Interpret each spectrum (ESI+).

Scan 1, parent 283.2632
153.128 | 14 "C10H17O+" / 163.147 | 15 / 167.142 | 14 "C11H19O+" /
171.139 | 15 "C10H19O2+" / 195.174 | 13 "C13H23O+ (loss of C5H12O)" / 213.184 | 13 "C13H25O2+ (loss of C5H10)" /
247.242 | 55 "C18H31+ (loss of 2 H2O)" / 265.253 | 100 "C18H33O+ (loss of H2O)" / 266.255 | 23 /
283.263 | 43 "precursor"
Call: The ion is C18H35O2+. Retention time: 7.7 min.

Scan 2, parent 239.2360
81.069 | 25 "C6H9+" / 83.086 | 20 "C6H11+" / 85.101 | 50 "C6H13+" /
95.084 | 100 "C7H11+" / 96.089 | 17 / 97.102 | 53 "C7H13+" /
109.101 | 53 "C8H13+" / 113.132 | 21 "C8H17+" / 123.118 | 29 "C9H15+" /
239.235 | 51 "precursor"
Call: The ion is C16H31O+. Retention time: 7.6 min.

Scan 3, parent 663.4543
327.077 | 28 "C18H16O4P+" / 383.142 | 52 "C22H24O4P+" / 439.202 | 61 "C26H32O4P+" /
495.266 | 71 "C30H40O4P+" / 496.267 | 30 / 551.327 | 42 "C34H48O4P+" /
552.331 | 22 / 607.395 | 33 "C38H56O4P+ (loss of C4H8)" / 608.397 | 18 /
663.454 | 100 "precursor"
Call: [M+H]+, C42H63O4P, CC(C)(C)c1cc(C(C)(C)C)ccc1OP(=O)(Oc1ccc(C(C)(C)C)cc1C(C)(C)C)Oc1ccc(C(C)(C)C)cc1C(C)(C)C, Tris(2,4-di-tert-butylphenyl)phosphate [level 2]. Retention time: 9.2 min.

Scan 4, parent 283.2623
97.064 | 14 "C6H9O+" / 97.100 | 17 "C7H13+" / 125.095 | 14 "C8H13O+" /
143.108 | 16 / 157.122 | 16 "C9H17O2+" / 171.136 | 14 "C10H19O2+" /
247.240 | 55 "C18H31+ (loss of 2 H2O)" / 265.250 | 100 "C18H33O+ (loss of H2O)" / 266.255 | 21 /
283.263 | 46 "precursor"
Call: The ion is C18H35O2+. Retention time: 7.7 min.

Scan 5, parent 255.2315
95.086 | 6 "C7H11+" / 97.101 | 5 "C7H13+" / 109.101 | 8 "C8H13+" /
111.117 | 6 "C8H15+" / 121.101 | 6 "C9H13+" / 135.115 | 6 /
191.179 | 40 "C14H23+ (loss of C2H8O2)" / 209.190 | 58 "C14H25O+ (loss of C2H6O)" / 210.195 | 6 /
255.232 | 100 "precursor"
Call: The ion is C16H31O2+. Possibly formed in the source. Retention time: 7.8 min.

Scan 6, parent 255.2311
95.085 | 4 "C7H11+" / 111.117 | 5 "C8H15+" / 139.110 | 4 "C9H15O+" /
149.132 | 5 / 191.180 | 33 "C14H23+ (loss of C2H8O2)" / 192.183 | 5 /
209.189 | 47 "C14H25O+ (loss of C2H6O)" / 210.194 | 9 / 223.205 | 10 "C15H27O+ (loss of CH4O)" /
255.231 | 100 "precursor"
Call: The ion is C16H31O2+. Possibly formed in the source. Retention time: 7.9 min.

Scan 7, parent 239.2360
81.070 | 37 "C6H9+" / 83.086 | 11 "C6H11+" / 85.102 | 45 "C6H13+" /
95.085 | 100 "C7H11+" / 96.089 | 12 / 97.101 | 52 "C7H13+" /
109.101 | 72 "C8H13+" / 123.119 | 30 / 137.130 | 21 /
239.237 | 62 "precursor"
Call: The ion is C16H31O+. Retention time: 7.6 min.

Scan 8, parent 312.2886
95.086 | 10 "C7H11+" / 101.061 | 10 / 147.117 | 11 "C11H15+" /
180.148 | 9 / 211.168 | 9 "C13H23O2+" / 253.245 | 9 /
270.277 | 18 "C17H36NO+ (loss of C2H2O)" / 271.262 | 100 "C17H35O2+ (loss of C2H3N)" / 272.268 | 13 /
289.274 | 10
Call: The ion is C19H38NO2+. Retention time: 7.9 min.

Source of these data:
Species: Homo sapiens
MS platform: maXis
Preparation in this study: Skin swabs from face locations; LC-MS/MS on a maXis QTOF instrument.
Material: facial skin swab
Time: day 1, 24 hours after first use
Treatment: Colgate facial cleanser
Project: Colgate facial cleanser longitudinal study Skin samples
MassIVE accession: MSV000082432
